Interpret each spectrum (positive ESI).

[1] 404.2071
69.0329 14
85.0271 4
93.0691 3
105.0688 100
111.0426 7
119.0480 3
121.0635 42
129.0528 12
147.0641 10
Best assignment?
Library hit: Prazobind; C23H27N5O3; [M+H-H2O]+; COc1cc2nc(N3CCN(C(=O)C4=CC5C=CC4CC5)CC3)nc(N)c2cc1OC. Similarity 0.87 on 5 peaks.
Assigned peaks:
69.0329: C4H5O+
93.0691: C7H9+
105.0688: C8H9+ from *C1=CC2C=CC1CC2

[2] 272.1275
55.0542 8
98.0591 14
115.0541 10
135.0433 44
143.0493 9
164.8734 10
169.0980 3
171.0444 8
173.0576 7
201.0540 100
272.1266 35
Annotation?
Level 3: C16H17NO3 | [M+H]+ | Piperyline or isomer | O=C(C=CC=Cc1ccc2c(c1)OCO2)N1CCCC1. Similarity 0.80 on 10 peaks.
Assigned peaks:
98.0591: C5H8NO+ (C11H10O2 lost)
115.0541: C9H7+ (C7H11NO3 lost)
135.0433: C8H7O2+ (C8H11NO lost)
143.0493: C10H7O+ (C6H11NO2 lost)
171.0444: C11H7O2+ (C5H11NO lost)
201.0540: C12H9O3+ (C4H9N lost)
272.1266: C16H18NO3+ (precursor)

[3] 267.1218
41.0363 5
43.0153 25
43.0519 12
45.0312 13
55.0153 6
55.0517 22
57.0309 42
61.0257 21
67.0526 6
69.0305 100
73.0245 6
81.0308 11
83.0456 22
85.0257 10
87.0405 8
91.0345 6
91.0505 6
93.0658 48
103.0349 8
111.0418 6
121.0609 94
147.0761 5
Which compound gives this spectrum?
No confident match or formula.

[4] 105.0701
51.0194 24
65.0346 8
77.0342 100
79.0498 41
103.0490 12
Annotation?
Unassigned.

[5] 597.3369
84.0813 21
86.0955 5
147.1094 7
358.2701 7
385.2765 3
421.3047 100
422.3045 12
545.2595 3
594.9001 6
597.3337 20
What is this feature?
Not annotated.

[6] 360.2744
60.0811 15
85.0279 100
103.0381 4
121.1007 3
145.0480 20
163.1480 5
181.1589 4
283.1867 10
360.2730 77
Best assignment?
acylcarnitine; CAR 12:0;O; C19H37NO5; [M+H]+.
Assigned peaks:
60.0811: C3H10N+
85.0279: C4H5O2+
163.1480: C12H19+ (C7H19NO5 lost)
360.2730: C19H38NO5+ (precursor)

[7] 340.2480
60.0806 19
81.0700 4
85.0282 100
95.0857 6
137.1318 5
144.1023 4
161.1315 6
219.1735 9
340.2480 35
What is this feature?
[M+H]+ of CAR 12:2, C19H33NO4 (rule-based lipid annotation).
Assigned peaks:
60.0806: C3H10N+
85.0282: C4H5O2+
95.0857: C7H11+
137.1318: C10H17+
144.1023: C7H14NO2+ (C12H20O2 lost)
161.1315: C12H17+ (C7H17NO4 lost)
219.1735: C15H23O+ (C4H11NO3 lost)
340.2480: C19H34NO4+ (precursor)

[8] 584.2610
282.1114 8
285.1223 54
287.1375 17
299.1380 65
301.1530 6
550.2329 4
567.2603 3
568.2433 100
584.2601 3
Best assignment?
Unassigned.

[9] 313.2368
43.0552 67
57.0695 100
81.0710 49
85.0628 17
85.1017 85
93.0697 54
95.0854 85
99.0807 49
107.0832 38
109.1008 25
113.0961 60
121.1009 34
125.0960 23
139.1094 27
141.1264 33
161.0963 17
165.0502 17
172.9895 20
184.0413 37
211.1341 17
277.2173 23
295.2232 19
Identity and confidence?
The ion is C18H33O4+.
Assigned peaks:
57.0695: C4H9+
85.1017: C6H13+
93.0697: C7H9+
95.0854: C7H11+
99.0807: C6H11O+
109.1008: C8H13+
113.0961: C7H13O+
121.1009: C9H13+ (C9H20O4 lost)
125.0960: C8H13O+ (C10H20O3 lost)
141.1264: C9H17O+ (C9H16O3 lost)
161.0963: C11H13O+ (C7H20O3 lost)

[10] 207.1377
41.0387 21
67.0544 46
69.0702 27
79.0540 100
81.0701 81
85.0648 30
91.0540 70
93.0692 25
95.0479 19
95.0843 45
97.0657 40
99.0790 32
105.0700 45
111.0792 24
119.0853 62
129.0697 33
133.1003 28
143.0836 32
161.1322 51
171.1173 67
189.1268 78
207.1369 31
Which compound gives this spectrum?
The ion is C13H19O2+.
Assigned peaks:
41.0387: C3H5+ (C10H14O2 lost)
67.0544: C5H7+ (C8H12O2 lost)
69.0702: C5H9+ (C8H10O2 lost)
79.0540: C6H7+ (C7H12O2 lost)
81.0701: C6H9+ (C7H10O2 lost)
85.0648: C5H9O+ (C8H10O lost)
91.0540: C7H7+ (C6H12O2 lost)
93.0692: C7H9+ (C6H10O2 lost)
95.0479: C6H7O+ (C7H12O lost)
95.0843: C7H11+ (C6H8O2 lost)
105.0700: C8H9+ (C5H10O2 lost)
119.0853: C9H11+ (C4H8O2 lost)
129.0697: C10H9+ (C3H10O2 lost)
133.1003: C10H13+ (C3H6O2 lost)
161.1322: C12H17+ (CH2O2 lost)
171.1173: C13H15+ (2 H2O lost)
189.1268: C13H17O+ (H2O lost)
207.1369: C13H19O2+ (precursor)

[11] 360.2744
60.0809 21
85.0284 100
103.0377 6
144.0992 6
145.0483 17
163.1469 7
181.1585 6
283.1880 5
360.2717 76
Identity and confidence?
CAR 12:0;O, C19H37NO5, [M+H]+; acylcarnitine by its class-specific fragments.
Assigned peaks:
60.0809: C3H10N+
85.0284: C4H5O2+
145.0483: C6H9O4+
163.1469: C12H19+ (C7H19NO5 lost)
181.1585: C12H21O+ (C7H17NO4 lost)
360.2717: C19H38NO5+ (precursor)

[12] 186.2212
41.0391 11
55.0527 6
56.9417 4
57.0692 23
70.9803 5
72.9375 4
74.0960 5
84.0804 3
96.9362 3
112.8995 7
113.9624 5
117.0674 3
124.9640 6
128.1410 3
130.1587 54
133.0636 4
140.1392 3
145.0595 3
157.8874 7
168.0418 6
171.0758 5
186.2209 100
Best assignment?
The ion is C12H28N+.
Assigned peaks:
41.0391: C3H5+ (C9H23N lost)
57.0692: C4H9+ (C8H19N lost)
74.0960: C4H12N+ (C8H16 lost)
130.1587: C8H20N+ (C4H8 lost)
186.2209: C12H28N+ (precursor)

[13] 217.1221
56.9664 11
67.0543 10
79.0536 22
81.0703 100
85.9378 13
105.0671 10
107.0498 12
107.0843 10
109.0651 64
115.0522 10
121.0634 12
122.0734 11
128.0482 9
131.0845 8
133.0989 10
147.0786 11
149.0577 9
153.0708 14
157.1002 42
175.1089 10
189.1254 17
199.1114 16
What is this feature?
The ion is C14H17O2+.
Assigned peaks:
67.0543: C5H7+ (C9H10O2 lost)
79.0536: C6H7+ (C8H10O2 lost)
81.0703: C6H9+ (C8H8O2 lost)
107.0498: C7H7O+ (C7H10O lost)
107.0843: C8H11+ (C6H6O2 lost)
109.0651: C7H9O+ (C7H8O lost)
131.0845: C10H11+ (C4H6O2 lost)
157.1002: C12H13+ (C2H4O2 lost)
199.1114: C14H15O+ (H2O lost)

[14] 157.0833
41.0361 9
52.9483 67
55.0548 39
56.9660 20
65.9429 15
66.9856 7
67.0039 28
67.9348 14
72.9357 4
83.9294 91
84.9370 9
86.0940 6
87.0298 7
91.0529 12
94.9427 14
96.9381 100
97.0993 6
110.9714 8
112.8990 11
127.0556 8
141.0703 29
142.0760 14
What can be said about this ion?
Unknown.

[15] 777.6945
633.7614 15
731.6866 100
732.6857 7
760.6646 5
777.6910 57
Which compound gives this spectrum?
The ion is C47H94NaO6+.
Assigned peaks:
731.6866: C46H92NaO4+ (CH2O2 lost)
777.6910: C47H94NaO6+ (precursor)

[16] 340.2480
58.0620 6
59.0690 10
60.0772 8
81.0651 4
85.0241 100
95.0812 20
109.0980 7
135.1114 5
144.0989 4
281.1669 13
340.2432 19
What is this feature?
Not annotated.

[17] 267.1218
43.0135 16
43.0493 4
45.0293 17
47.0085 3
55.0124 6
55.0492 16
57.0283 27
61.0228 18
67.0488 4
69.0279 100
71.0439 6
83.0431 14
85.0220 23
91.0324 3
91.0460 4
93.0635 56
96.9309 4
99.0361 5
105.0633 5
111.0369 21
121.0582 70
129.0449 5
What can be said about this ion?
Unknown.

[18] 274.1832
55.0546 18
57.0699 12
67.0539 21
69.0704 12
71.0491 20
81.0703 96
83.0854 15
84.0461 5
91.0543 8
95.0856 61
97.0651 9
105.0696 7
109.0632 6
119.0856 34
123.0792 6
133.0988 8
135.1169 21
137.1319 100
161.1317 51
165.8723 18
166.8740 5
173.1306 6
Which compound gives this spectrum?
Tentative composition C14H28NO2S+.
Assigned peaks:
55.0546: C4H7+
57.0699: C4H9+
67.0539: C5H7+
69.0704: C5H9+
71.0491: C4H7O+
81.0703: C6H9+ (C8H19NO2S lost)
83.0854: C6H11+ (C8H17NO2S lost)
91.0543: C7H7+ (C7H21NO2S lost)
95.0856: C7H11+ (C7H17NO2S lost)
97.0651: C6H9O+ (C8H19NOS lost)
105.0696: C8H9+ (C6H19NO2S lost)
119.0856: C9H11+ (C5H17NO2S lost)
123.0792: C8H11O+ (C6H17NOS lost)
135.1169: C10H15+ (C4H13NO2S lost)
137.1319: C10H17+ (C4H11NO2S lost)
161.1317: C12H17+ (C2H11NO2S lost)

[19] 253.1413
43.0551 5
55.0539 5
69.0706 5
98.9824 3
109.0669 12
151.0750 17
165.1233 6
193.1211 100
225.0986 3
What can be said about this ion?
No annotation.

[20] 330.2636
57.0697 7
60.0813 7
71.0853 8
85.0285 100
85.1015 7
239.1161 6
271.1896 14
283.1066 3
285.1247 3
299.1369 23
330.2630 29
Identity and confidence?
Level 3: CAR 11:0 | C18H35NO4 | [M+H]+.
Assigned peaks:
57.0697: C4H9+
60.0813: C3H10N+
71.0853: C5H11+
85.0285: C4H5O2+
85.1015: C6H13+
271.1896: C15H27O4+ (C3H9N lost)
330.2630: C18H36NO4+ (precursor)

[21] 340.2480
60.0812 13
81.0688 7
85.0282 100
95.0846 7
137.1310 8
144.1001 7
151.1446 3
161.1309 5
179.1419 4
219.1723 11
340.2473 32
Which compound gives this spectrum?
[M+H]+ of CAR 12:2, C19H33NO4 (rule-based lipid annotation).
Assigned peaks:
60.0812: C3H10N+
81.0688: C6H9+
85.0282: C4H5O2+
95.0846: C7H11+
179.1419: C12H19O+ (C7H15NO3 lost)
340.2473: C19H34NO4+ (precursor)

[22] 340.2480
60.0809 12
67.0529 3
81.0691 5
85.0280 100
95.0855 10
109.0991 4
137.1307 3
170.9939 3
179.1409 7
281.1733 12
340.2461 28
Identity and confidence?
Level 3: CAR 12:2 | C19H33NO4 | [M+H]+. The chain is known only by its carbons and double bonds.
Assigned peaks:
60.0809: C3H10N+
81.0691: C6H9+
85.0280: C4H5O2+
95.0855: C7H11+
281.1733: C16H25O4+ (C3H9N lost)
340.2461: C19H34NO4+ (precursor)

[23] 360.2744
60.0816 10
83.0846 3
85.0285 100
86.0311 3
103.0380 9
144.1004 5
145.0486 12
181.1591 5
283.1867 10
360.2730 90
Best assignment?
acylcarnitine; CAR 12:0;O; C19H37NO5; [M+H]+.
Assigned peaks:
60.0816: C3H10N+
85.0285: C4H5O2+
103.0380: C4H7O3+
145.0486: C6H9O4+
181.1591: C12H21O+ (C7H17NO4 lost)
360.2730: C19H38NO5+ (precursor)

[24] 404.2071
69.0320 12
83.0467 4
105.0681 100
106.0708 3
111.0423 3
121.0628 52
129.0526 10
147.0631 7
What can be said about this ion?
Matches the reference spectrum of Prazobind. Formula C23H27N5O3, ion [M+H-H2O]+, structure COc1cc2nc(N3CCN(C(=O)C4=CC5C=CC4CC5)CC3)nc(N)c2cc1OC. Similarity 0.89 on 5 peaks.
Assigned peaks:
121.0628: C6H7N3+•

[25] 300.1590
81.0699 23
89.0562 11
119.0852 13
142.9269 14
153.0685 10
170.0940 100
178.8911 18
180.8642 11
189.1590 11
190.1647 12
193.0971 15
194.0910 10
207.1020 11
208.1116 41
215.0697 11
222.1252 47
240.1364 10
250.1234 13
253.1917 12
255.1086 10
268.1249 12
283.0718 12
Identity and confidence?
The ion is C18H22NO3+.
Assigned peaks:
81.0699: C6H9+
119.0852: C9H11+ (C9H11NO3 lost)
207.1020: C12H15O3+ (C6H7N lost)
208.1116: C15H14N+ (C3H8O3 lost)
215.0697: C13H11O3+ (C5H11N lost)
222.1252: C13H18O3+•

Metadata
Sample origin: Homo sapiens
Acquired on: 6545 Q-TOF LC/MS
Data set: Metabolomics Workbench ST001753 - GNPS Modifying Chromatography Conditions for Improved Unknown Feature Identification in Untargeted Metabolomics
